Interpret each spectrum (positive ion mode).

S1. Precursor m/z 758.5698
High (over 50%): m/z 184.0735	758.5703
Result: Ion C42H81NO8P+, likely [M+H]+ of C42H80NO8P; structure open. Likely class: Glycerophospholipids. Estimated probability 0.94. Retention time: 61 s.
Peaks: m/z 184.0735 C5H15NO4P+ | m/z 758.5703 precursor

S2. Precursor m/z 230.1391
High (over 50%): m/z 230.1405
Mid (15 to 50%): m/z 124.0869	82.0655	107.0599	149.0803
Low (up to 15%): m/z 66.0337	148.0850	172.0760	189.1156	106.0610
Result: Ion formula C12H16N5+; adduct and structure open. Likely class: Diazines. Estimated probability 0.94. Retention time: 108 s.
Peaks: m/z 66.0337 C4H4N+ | m/z 82.0655 C5H8N+ | m/z 107.0599 C6H7N2+ | m/z 124.0869 C6H10N3+ | m/z 230.1405 precursor

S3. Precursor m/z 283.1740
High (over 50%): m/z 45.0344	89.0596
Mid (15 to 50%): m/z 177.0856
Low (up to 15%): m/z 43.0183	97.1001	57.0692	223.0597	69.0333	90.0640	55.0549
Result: C12H26O7, seen as [M+H]+; assigned to Hexaethylene glycol, OCCOCCOCCOCCOCCOCCO. Likely class: Organooxygen compounds. Estimated probability 0.93. Retention time: 13 s.
Peaks: m/z 43.0183 C2H3O+ | m/z 45.0344 C2H5O+ | m/z 55.0549 C4H7+ | m/z 57.0692 C4H9+ | m/z 69.0333 C4H5O+ | m/z 89.0596 C4H9O2+ | m/z 97.1001 C7H13+
Ranked candidates for C12H26O7 [M+H]+: Hexaethylene glycol, OCCOCCOCCOCCOCCOCCO: 0.93 | not listed: 0.07

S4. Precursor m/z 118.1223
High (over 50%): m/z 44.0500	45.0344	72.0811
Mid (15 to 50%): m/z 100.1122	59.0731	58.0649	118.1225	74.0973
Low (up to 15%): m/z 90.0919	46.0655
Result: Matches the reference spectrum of N,N-Diethylethanolamine. Formula C6H15NO, ion [M+H]+, structure CCN(CC)CCO. Belongs to Organic nitrogen compounds > Organonitrogen compounds. Retention time: 115 s.
Peaks: m/z 44.0500 C2H6N+ loss of C4H10O | m/z 45.0344 C2H5O+ loss of C4H11N | m/z 46.0655 C2H8N+ loss of C4H8O | m/z 58.0649 C3H8N+ loss of C3H8O | m/z 72.0811 C4H10N+ loss of C2H6O | m/z 74.0973 C4H12N+ loss of C2H4O | m/z 100.1122 C6H14N+ loss of H2O | m/z 118.1225 precursor

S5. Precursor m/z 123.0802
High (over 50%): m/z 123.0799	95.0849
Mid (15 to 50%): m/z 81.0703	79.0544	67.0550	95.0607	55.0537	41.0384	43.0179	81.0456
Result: Ion formula C8H11O+; adduct and structure open. Estimated probability 0.97. Retention time: 30 s.
Peaks: m/z 41.0384 C3H5+ loss of C5H6O | m/z 43.0179 C2H3O+ loss of C6H8 | m/z 55.0537 C4H7+ loss of C4H4O | m/z 67.0550 C5H7+ loss of C3H4O | m/z 79.0544 C6H7+ loss of C2H4O | m/z 81.0703 C6H9+ loss of C2H2O | m/z 95.0849 C7H11+ loss of CO | m/z 123.0799 precursor
Ranked candidates for C8H10O [M+H]+: 1-methylbicyclo[3.2.0]hept-3-en-6-one, CC12CC=CC1C(=O)C2: 0.05 | 3-[(1R,2R)-2-ethenylcyclopropyl]prop-2-enal, C=CC1CC1C=CC=O: 0.04 | 3-methylbicyclo[3.2.0]hept-2-en-6-one, CC1=CC2CC(=O)C2C1: 0.03 | not listed: 0.88

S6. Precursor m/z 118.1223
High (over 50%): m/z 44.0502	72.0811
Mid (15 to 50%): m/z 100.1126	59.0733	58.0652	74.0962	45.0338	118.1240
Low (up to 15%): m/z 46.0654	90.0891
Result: [M+H]+ of N,N-Diethylethanolamine (C6H15NO); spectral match. C(CO)N(CC)CC. Retention time: 114 s.
Peaks: m/z 44.0502 C2H6N+ loss of C4H10O | m/z 45.0338 C2H5O+ loss of C4H11N | m/z 46.0654 C2H8N+ loss of C4H8O | m/z 58.0652 C3H8N+ loss of C3H8O | m/z 72.0811 C4H10N+ loss of C2H6O | m/z 74.0962 C4H12N+ loss of C2H4O | m/z 100.1126 C6H14N+ loss of H2O

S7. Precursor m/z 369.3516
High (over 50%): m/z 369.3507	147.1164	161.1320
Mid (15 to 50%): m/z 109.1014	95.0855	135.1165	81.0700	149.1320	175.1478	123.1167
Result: Ion formula C27H45+; adduct and structure open. Likely class: Steroids and steroid derivatives. Estimated probability 1.00. Retention time: 53 s.
Peaks: m/z 81.0700 C6H9+ | m/z 95.0855 C7H11+ | m/z 109.1014 C8H13+ | m/z 123.1167 C9H15+ | m/z 135.1165 C10H15+ | m/z 147.1164 C11H15+ | m/z 149.1320 C11H17+ | m/z 161.1320 C12H17+ | m/z 175.1478 C13H19+ | m/z 369.3507 precursor

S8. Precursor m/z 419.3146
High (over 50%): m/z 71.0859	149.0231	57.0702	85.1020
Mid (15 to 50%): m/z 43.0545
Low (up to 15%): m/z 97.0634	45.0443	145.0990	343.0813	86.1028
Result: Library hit: Bis(3,5,5-trimethylhexyl) phthalate; C26H42O4; [M+H]+; CC(CCOC(=O)c1ccccc1C(=O)OCCC(C)CC(C)(C)C)CC(C)(C)C. A positional isomer or stereoisomer could give the same spectrum. Retention time: 127 s.
Peaks: m/z 43.0545 C3H7+ | m/z 57.0702 C4H9+ | m/z 71.0859 C5H11+ | m/z 149.0231 C8H5O3+

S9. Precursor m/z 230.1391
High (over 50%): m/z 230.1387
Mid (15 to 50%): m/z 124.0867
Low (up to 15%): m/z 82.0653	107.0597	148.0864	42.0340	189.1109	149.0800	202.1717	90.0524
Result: Ion formula C12H16N5+; adduct and structure open. Likely class: Diazines. Estimated probability 0.94. Retention time: 110 s.
Peaks: m/z 42.0340 C2H4N+ | m/z 82.0653 C5H8N+ | m/z 107.0597 C6H7N2+ | m/z 124.0867 C6H10N3+ | m/z 148.0864 C8H10N3+ loss of C4H6N2 | m/z 230.1387 precursor

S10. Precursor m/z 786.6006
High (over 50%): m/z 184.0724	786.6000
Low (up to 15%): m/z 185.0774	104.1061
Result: Ion formula C44H85NO8P+; adduct and structure open. Likely class: Glycerophospholipids. Estimated probability 1.00. Retention time: 71 s.
Peaks: m/z 184.0724 C5H15NO4P+ | m/z 786.6000 precursor

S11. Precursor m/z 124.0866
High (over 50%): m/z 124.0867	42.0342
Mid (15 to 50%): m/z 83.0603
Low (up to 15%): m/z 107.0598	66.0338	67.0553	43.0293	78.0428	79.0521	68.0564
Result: Ion formula C6H10N3+; adduct and structure open. Possibly formed in the source. Estimated probability 1.00. Retention time: 45 s.
Peaks: m/z 42.0342 C2H4N+ loss of C4H6N2 | m/z 66.0338 C4H4N+ loss of C2H6N2 | m/z 83.0603 C4H7N2+ loss of C2H3N | m/z 107.0598 C6H7N2+ loss of NH3 | m/z 124.0867 precursor

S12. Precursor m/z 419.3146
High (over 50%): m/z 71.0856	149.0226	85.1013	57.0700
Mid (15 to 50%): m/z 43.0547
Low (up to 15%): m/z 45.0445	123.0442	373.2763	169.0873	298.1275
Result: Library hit: Bis(3,5,5-trimethylhexyl) phthalate; C26H42O4; [M+H]+; CC(CCOC(=O)c1ccccc1C(=O)OCCC(C)CC(C)(C)C)CC(C)(C)C. No standard was run, so an isomer is possible. Retention time: 20 s.
Peaks: m/z 43.0547 C3H7+ | m/z 57.0700 C4H9+ | m/z 71.0856 C5H11+ | m/z 85.1013 C6H13+ | m/z 149.0226 C8H5O3+

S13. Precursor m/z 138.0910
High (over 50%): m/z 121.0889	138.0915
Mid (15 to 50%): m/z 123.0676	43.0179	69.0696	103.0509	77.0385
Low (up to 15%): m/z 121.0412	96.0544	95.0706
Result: Ion C8H12NO+, likely [M+H]+ of C8H11NO; structure open. Estimated probability 0.91. Retention time: 137 s.
Peaks: m/z 43.0179 C2H3O+ loss of C6H9N | m/z 69.0696 C5H9+ loss of C3H3NO | m/z 77.0385 C6H5+ loss of C2H7NO | m/z 121.0889 C8H11N+• | m/z 123.0676 C7H9NO+• | m/z 138.0915 precursor
Ranked candidates for C8H11NO [M+H]+: 4-hydroxy-2,6-dimethylaniline, Cc1cc(O)cc(C)c1N: 0.13 | N-(4,4-dimethylcyclohexa-2,5-dien-1-ylidene)hydroxylamine, CC1(C)C=CC(=NO)C=C1: 0.12 | N,N-Dimethylaniline N-oxide, C[N+](C)([O-])c1ccccc1: 0.03 | not listed: 0.72

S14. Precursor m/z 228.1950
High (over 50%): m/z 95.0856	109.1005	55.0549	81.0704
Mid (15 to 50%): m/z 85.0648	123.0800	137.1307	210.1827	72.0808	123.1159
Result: Ion formula C13H26NO2+; adduct and structure open. Estimated probability 0.98. Retention time: 110 s.
Peaks: m/z 55.0549 C4H7+ | m/z 72.0808 C4H10N+ | m/z 81.0704 C6H9+ | m/z 85.0648 C5H9O+ | m/z 95.0856 C7H11+ | m/z 109.1005 C8H13+ | m/z 123.0800 C8H11O+ | m/z 123.1159 C9H15+
Ranked candidates for C13H25NO2 [M+H]+: 13-aminotridec-8-enoic acid, NCCCCC=CCCCCCCC(=O)O: 0.17 | not listed: 0.83

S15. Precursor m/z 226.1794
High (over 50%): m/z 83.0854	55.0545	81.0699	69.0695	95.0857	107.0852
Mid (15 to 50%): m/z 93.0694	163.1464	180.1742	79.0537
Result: Ion formula C13H24NO2+; adduct and structure open. Estimated probability 1.00. Retention time: 82 s.
Peaks: m/z 55.0545 C4H7+ | m/z 69.0695 C5H9+ | m/z 79.0537 C6H7+ | m/z 81.0699 C6H9+ | m/z 83.0854 C6H11+ | m/z 93.0694 C7H9+ | m/z 95.0857 C7H11+ | m/z 107.0852 C8H11+ | m/z 180.1742 C12H22N+ loss of CH2O2

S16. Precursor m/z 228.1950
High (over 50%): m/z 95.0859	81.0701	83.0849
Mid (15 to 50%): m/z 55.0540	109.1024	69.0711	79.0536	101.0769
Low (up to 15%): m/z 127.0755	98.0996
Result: Ion formula C13H26NO2+; adduct and structure open. Estimated probability 1.00. Retention time: 112 s.
Peaks: m/z 55.0540 C4H7+ | m/z 79.0536 C6H7+ | m/z 81.0701 C6H9+ | m/z 83.0849 C6H11+ | m/z 95.0859 C7H11+ | m/z 127.0755 C7H11O2+

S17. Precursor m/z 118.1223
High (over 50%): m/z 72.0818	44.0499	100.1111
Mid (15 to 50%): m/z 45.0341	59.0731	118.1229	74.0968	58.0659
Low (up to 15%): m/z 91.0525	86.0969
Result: C6H15NO, seen as [M+H]+. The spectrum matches N,N-Diethylethanolamine, CCN(CC)CCO (MSI level 2). Stereochemistry is not determined. Class: Organic nitrogen compounds / Organonitrogen compounds. Retention time: 75 s.
Peaks: m/z 44.0499 C2H6N+ loss of C4H10O | m/z 45.0341 C2H5O+ loss of C4H11N | m/z 58.0659 C3H8N+ loss of C3H8O | m/z 74.0968 C4H12N+ loss of C2H4O | m/z 100.1111 C6H14N+ loss of H2O | m/z 118.1229 precursor

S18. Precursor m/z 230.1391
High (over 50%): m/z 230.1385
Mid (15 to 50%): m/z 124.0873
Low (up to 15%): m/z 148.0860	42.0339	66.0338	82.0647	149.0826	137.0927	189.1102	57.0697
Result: Ion formula C12H16N5+; adduct and structure open. Likely class: Diazines. Estimated probability 0.94. Retention time: 46 s.
Peaks: m/z 42.0339 C2H4N+ | m/z 57.0697 C4H9+ | m/z 66.0338 C4H4N+ | m/z 82.0647 C5H8N+ | m/z 124.0873 C6H10N3+ | m/z 148.0860 C8H10N3+ loss of C4H6N2 | m/z 149.0826 C7H9N4+ loss of C5H7N | m/z 230.1385 precursor

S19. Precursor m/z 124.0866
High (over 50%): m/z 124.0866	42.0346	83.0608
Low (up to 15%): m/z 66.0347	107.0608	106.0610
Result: Ion formula C6H10N3+; adduct and structure open. Estimated probability 1.00. Retention time: 131 s.
Peaks: m/z 42.0346 C2H4N+ loss of C4H6N2 | m/z 83.0608 C4H7N2+ loss of C2H3N | m/z 107.0608 C6H7N2+ loss of NH3 | m/z 124.0866 precursor

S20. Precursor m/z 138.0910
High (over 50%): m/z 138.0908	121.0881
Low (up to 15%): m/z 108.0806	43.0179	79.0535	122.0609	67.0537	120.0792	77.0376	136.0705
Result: Ion C8H12NO+, likely [M+H]+ of C8H11NO; structure open. Estimated probability 0.71. Retention time: 43 s.
Peaks: m/z 43.0179 C2H3O+ loss of C6H9N | m/z 67.0537 C5H7+ loss of C3H5NO | m/z 77.0376 C6H5+ loss of C2H7NO | m/z 79.0535 C6H7+ loss of C2H5NO | m/z 108.0806 C7H10N+ loss of CH2O | m/z 121.0881 C8H11N+• | m/z 138.0908 precursor
Ranked candidates: 2,4,6-Trimethylpyridine 1-oxide, Cc1cc(C)[n+]([O-])c(C)c1 as [M+H]+: 0.25 | 1-hydroxy-2,4,5-trimethylpyridin-1-ium, Cc1cc(C)[n+](O)cc1C as [M]+: 0.13 | 1-hydroxy-2,3,6-trimethylpyridin-1-ium, Cc1ccc(C)[n+](O)c1C as [M]+: 0.09 | 1-hydroxy-2,3,4-trimethylpyridin-1-ium, Cc1cc[n+](O)c(C)c1C as [M]+: 0.07 | 2,3,5-trimethyl-1-oxidopyridin-1-ium, Cc1cc(C)c(C)[n+]([O-])c1 as [M+H]+: 0.04 | not listed: 0.42

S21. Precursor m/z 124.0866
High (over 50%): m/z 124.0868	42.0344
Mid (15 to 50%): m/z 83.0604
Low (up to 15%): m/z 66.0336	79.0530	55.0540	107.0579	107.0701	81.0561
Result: Ion formula C6H10N3+; adduct and structure open. Estimated probability 1.00. Retention time: 134 s.
Peaks: m/z 42.0344 C2H4N+ loss of C4H6N2 | m/z 55.0540 C4H7+ loss of C2H3N3 | m/z 66.0336 C4H4N+ loss of C2H6N2 | m/z 83.0604 C4H7N2+ loss of C2H3N | m/z 124.0868 precursor

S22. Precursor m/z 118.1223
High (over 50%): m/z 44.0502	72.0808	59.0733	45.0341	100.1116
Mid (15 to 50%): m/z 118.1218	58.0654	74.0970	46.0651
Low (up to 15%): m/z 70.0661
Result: [M+H]+, C6H15NO, N(CC)(CC)CCO, N,N-Diethylethanolamine [level 2] Stereochemistry is not determined. Retention time: 36 s.
Peaks: m/z 44.0502 C2H6N+ loss of C4H10O | m/z 45.0341 C2H5O+ loss of C4H11N | m/z 46.0651 C2H8N+ loss of C4H8O | m/z 58.0654 C3H8N+ loss of C3H8O | m/z 72.0808 C4H10N+ loss of C2H6O | m/z 74.0970 C4H12N+ loss of C2H4O | m/z 100.1116 C6H14N+ loss of H2O | m/z 118.1218 precursor

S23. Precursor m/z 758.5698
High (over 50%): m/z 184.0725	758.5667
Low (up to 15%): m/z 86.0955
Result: Level 3: PC 34:2 | C42H80NO8P | [M+H]+. Sum composition; the individual chains are not resolved. Retention time: 129 s.
Peaks: m/z 184.0725 C5H15NO4P+ | m/z 758.5667 precursor

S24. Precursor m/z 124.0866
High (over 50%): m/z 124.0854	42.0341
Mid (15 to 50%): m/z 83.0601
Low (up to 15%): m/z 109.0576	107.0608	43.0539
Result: Ion formula C6H10N3+; adduct and structure open. Possibly formed in the source. Estimated probability 1.00. Retention time: 11 s.
Peaks: m/z 42.0341 C2H4N+ loss of C4H6N2 | m/z 43.0539 C3H7+ loss of C3H3N3 | m/z 83.0601 C4H7N2+ loss of C2H3N | m/z 107.0608 C6H7N2+ loss of NH3 | m/z 124.0854 precursor

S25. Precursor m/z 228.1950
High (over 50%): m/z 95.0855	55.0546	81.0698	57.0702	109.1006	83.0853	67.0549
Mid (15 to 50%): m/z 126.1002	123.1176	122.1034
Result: Ion formula C13H26NO2+; adduct and structure open. Estimated probability 1.00. Retention time: 46 s.
Peaks: m/z 55.0546 C4H7+ | m/z 57.0702 C4H9+ | m/z 67.0549 C5H7+ | m/z 81.0698 C6H9+ | m/z 83.0853 C6H11+ | m/z 95.0855 C7H11+ | m/z 109.1006 C8H13+ | m/z 123.1176 C9H15+
Ranked candidates for C13H25NO2 [M+H]+: 13-aminotridec-8-enoic acid, NCCCCC=CCCCCCCC(=O)O: 0.11 | 12-oxotridecanamide, CC(=O)CCCCCCCCCCC(N)=O: 0.11 | not listed: 0.78

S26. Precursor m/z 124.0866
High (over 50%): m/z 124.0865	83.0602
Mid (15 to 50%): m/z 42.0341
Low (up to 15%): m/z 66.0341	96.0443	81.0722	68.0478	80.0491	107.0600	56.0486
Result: Ion formula C6H10N3+; adduct and structure open. Estimated probability 1.00. Retention time: 97 s.
Peaks: m/z 42.0341 C2H4N+ loss of C4H6N2 | m/z 66.0341 C4H4N+ loss of C2H6N2 | m/z 83.0602 C4H7N2+ loss of C2H3N | m/z 124.0865 precursor

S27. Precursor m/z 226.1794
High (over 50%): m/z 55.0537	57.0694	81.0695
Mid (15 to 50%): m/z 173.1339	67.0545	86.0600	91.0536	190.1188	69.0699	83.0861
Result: Ion formula C13H24NO2+; adduct and structure open. Estimated probability 0.99. Retention time: 139 s.
Peaks: m/z 55.0537 C4H7+ | m/z 57.0694 C4H9+ | m/z 67.0545 C5H7+ | m/z 69.0699 C5H9+ | m/z 81.0695 C6H9+ | m/z 83.0861 C6H11+ | m/z 86.0600 C4H8NO+ | m/z 91.0536 C7H7+

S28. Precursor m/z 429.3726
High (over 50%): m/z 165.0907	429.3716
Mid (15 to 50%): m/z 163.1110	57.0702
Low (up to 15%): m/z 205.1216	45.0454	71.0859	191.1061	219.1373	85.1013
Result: Ion formula C29H49O2+; adduct and structure open. Likely class: Prenol lipids. Estimated probability 0.99. Retention time: 56 s.
Peaks: m/z 57.0702 C4H9+ | m/z 71.0859 C5H11+ | m/z 85.1013 C6H13+ | m/z 163.1110 C11H15O+ | m/z 165.0907 C10H13O2+ | m/z 191.1061 C12H15O2+ | m/z 205.1216 C13H17O2+ | m/z 219.1373 C14H19O2+ | m/z 429.3716 precursor

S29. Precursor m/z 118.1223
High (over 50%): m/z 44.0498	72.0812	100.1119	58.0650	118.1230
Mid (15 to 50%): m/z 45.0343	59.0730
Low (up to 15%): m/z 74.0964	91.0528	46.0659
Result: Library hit: N,N-Diethylethanolamine; C6H15NO; [M+H]+; CCN(CC)CCO. Regioisomers cannot be ruled out by MS2. Retention time: 81 s.
Peaks: m/z 44.0498 C2H6N+ loss of C4H10O | m/z 45.0343 C2H5O+ loss of C4H11N | m/z 46.0659 C2H8N+ loss of C4H8O | m/z 58.0650 C3H8N+ loss of C3H8O | m/z 72.0812 C4H10N+ loss of C2H6O | m/z 74.0964 C4H12N+ loss of C2H4O | m/z 100.1119 C6H14N+ loss of H2O | m/z 118.1230 precursor

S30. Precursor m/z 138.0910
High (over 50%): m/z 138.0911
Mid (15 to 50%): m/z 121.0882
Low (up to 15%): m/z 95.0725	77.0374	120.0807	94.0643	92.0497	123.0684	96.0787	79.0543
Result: Ion C8H12NO+, likely [M+H]+ of C8H11NO; structure open. Estimated probability 0.71. Retention time: 104 s.
Peaks: m/z 79.0543 C6H7+ loss of C2H5NO | m/z 92.0497 C6H6N+ loss of C2H6O | m/z 94.0643 C6H8N+ loss of C2H4O | m/z 120.0807 C8H10N+ loss of H2O | m/z 121.0882 C8H11N+• | m/z 123.0684 C7H9NO+• | m/z 138.0911 precursor
Ranked candidates: 2,4,6-Trimethylpyridine 1-oxide, Cc1cc(C)[n+]([O-])c(C)c1 as [M+H]+: 0.25 | 1-hydroxy-2,4,5-trimethylpyridin-1-ium, Cc1cc(C)[n+](O)cc1C as [M]+: 0.13 | 1-hydroxy-2,3,6-trimethylpyridin-1-ium, Cc1ccc(C)[n+](O)c1C as [M]+: 0.09 | 1-hydroxy-2,3,4-trimethylpyridin-1-ium, Cc1cc[n+](O)c(C)c1C as [M]+: 0.07 | 2,3,5-trimethyl-1-oxidopyridin-1-ium, Cc1cc(C)c(C)[n+]([O-])c1 as [M+H]+: 0.04 | not listed: 0.42

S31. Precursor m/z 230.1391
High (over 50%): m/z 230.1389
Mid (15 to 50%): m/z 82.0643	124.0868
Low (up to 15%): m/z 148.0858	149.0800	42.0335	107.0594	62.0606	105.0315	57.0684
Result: Ion formula C12H16N5+; adduct and structure open. Likely class: Diazines. Estimated probability 0.94. Retention time: 11 s.
Peaks: m/z 42.0335 C2H4N+ | m/z 82.0643 C5H8N+ | m/z 105.0315 C5H3N3+• | m/z 107.0594 C6H7N2+ | m/z 124.0868 C6H10N3+ | m/z 148.0858 C8H10N3+ loss of C4H6N2 | m/z 230.1389 precursor

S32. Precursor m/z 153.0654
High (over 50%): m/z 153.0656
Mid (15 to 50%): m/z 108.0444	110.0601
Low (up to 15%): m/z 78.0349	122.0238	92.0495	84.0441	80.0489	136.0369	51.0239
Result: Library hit: N1-Methyl-2-pyridone-5-carboxamide; C7H8N2O2; [M+H]+; Cn1cc(C(=N)O)ccc1=O. A positional isomer or stereoisomer could give the same spectrum. Class: Pyridines and derivatives. Retention time: 105 s.
Peaks: m/z 51.0239 C4H3+ | m/z 80.0489 C5H6N+ loss of C2H3NO2 | m/z 84.0441 C4H6NO+ loss of C3H3NO | m/z 92.0495 C6H6N+ loss of CH3NO2 | m/z 108.0444 C6H6NO+ loss of CH3NO | m/z 110.0601 C6H8NO+ loss of HNCO | m/z 122.0238 C6H4NO2+ loss of CH5N | m/z 153.0656 precursor

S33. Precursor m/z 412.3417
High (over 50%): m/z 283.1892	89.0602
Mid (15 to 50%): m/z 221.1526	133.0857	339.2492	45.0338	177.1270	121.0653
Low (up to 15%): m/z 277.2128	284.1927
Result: Ion C24H46NO4+, likely [M+NH4]+ of C24H42O4; structure open. Estimated probability 0.95. Retention time: 71 s.
Peaks: m/z 45.0338 C2H5O+ | m/z 121.0653 C8H9O+ | m/z 177.1270 C12H17O+ | m/z 221.1526 C14H21O2+ | m/z 283.1892 C16H27O4+

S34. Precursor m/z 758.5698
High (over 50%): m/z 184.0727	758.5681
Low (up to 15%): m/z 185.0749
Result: PC 34:2, C42H80NO8P, [M+H]+; phosphatidylcholine by its class-specific fragments. Sum composition; the individual chains are not resolved. Retention time: 94 s.
Peaks: m/z 184.0727 C5H15NO4P+ | m/z 758.5681 precursor

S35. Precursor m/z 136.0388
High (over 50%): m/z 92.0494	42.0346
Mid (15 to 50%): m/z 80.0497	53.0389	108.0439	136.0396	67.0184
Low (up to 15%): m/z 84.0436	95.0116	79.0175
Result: Ion formula C7H6NO2+; adduct and structure open. Estimated probability 1.00. Retention time: 113 s.
Peaks: m/z 53.0389 C4H5+ loss of C3HNO2 | m/z 67.0184 C4H3O+ loss of C3H3NO | m/z 79.0175 C5H3O+ loss of C2H3NO | m/z 80.0497 C5H6N+ loss of C2O2 | m/z 92.0494 C6H6N+ loss of CO2 | m/z 95.0116 C5H3O2+ loss of C2H3N | m/z 108.0439 C6H6NO+ loss of CO | m/z 136.0396 precursor

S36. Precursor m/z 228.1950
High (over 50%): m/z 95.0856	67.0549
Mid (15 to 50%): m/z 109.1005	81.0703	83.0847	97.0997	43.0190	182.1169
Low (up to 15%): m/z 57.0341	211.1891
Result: Ion formula C13H26NO2+; adduct and structure open. Estimated probability 0.99. Retention time: 13 s.
Peaks: m/z 57.0341 C3H5O+ | m/z 67.0549 C5H7+ | m/z 81.0703 C6H9+ | m/z 83.0847 C6H11+ | m/z 95.0856 C7H11+ | m/z 109.1005 C8H13+

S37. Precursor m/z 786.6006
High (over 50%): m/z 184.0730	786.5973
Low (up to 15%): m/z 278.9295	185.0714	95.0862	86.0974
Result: Level 3: PC 36:2 | C44H84NO8P | [M+H]+. Only the total of carbons and double bonds is known. Retention time: 108 s.
Peaks: m/z 184.0730 C5H15NO4P+ | m/z 786.5973 precursor

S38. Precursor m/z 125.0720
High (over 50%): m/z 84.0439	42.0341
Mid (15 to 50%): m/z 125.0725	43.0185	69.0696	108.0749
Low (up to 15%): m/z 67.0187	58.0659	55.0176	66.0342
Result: Ion formula C6H9N2O+; adduct and structure open. Estimated probability 0.91. Retention time: 19 s.
Peaks: m/z 42.0341 C2H4N+ loss of C4H5NO | m/z 43.0185 C2H3O+ loss of C4H6N2 | m/z 55.0176 C3H3O+ loss of C3H6N2 | m/z 58.0659 C3H8N+ loss of C3HNO | m/z 66.0342 C4H4N+ loss of C2H5NO | m/z 67.0187 C4H3O+ loss of C2H6N2 | m/z 69.0696 C5H9+ loss of CN2O | m/z 84.0439 C4H6NO+ loss of C2H3N

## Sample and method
Organism or sample type: Homo sapiens
Mass spectrometer: 6545 Q-TOF LC/MS
Title: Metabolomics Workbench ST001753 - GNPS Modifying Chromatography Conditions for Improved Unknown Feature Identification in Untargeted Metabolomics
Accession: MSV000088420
